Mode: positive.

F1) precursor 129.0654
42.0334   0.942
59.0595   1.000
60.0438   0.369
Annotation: Composition C5H9N2O2+; not identified further. RT = 17.8 min.
Peak formulas, by exact mass: 42.0334: C2H4N+ (C3H5NO2 lost); 59.0595: C2H7N2+ (C3H2O2 lost); 60.0438: C2H6NO+ (C3H3NO lost)

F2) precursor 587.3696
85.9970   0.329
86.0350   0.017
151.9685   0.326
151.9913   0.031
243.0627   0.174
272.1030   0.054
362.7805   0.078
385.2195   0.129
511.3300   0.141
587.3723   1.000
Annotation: Not annotated. RT = 17.9 min

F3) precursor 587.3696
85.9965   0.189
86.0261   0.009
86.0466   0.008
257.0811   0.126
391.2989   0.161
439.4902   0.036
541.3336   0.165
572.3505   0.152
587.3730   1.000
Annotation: No annotation. RT = 17.9 min

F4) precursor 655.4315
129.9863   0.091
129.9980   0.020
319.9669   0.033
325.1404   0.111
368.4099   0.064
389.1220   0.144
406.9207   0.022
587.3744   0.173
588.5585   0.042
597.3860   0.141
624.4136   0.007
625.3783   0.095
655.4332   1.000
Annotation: No confident match or formula. RT = 17.9 min

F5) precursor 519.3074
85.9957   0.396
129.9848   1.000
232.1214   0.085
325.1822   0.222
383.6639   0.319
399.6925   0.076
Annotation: Not annotated. RT = 18.0 min

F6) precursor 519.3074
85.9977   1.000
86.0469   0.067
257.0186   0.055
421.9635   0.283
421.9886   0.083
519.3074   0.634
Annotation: Not annotated. RT = 18.0 min

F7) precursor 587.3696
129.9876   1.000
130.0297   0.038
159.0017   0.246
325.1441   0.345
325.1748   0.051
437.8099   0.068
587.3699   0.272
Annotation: Unassigned. RT = 18.0 min

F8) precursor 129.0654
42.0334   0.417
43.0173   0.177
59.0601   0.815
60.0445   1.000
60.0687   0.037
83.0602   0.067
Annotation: Composition C5H9N2O2+; not identified further. RT = 18.0 min.
Peak formulas, by exact mass: 42.0334: C2H4N+ (C3H5NO2 lost); 43.0173: C2H3O+ (C3H6N2O lost); 59.0601: C2H7N2+ (C3H2O2 lost); 60.0445: C2H6NO+ (C3H3NO lost); 83.0602: C4H7N2+ (CH2O2 lost)

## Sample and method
Organism or sample type: Aspergillus section Flavi
Mass spectrometer: Agilent Quadrupole Time-of-Flight LC/MS
Preparation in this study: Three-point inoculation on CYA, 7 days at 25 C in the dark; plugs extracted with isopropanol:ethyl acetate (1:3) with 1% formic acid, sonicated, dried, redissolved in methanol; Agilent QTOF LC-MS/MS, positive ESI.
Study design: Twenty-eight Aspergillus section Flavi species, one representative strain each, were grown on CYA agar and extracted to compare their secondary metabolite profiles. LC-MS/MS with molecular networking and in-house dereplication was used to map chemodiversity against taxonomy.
Material: agar culture plugs
Time: 7 days
Extract: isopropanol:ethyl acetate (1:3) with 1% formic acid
Medium: Czapek yeast agar (CYA)
Study: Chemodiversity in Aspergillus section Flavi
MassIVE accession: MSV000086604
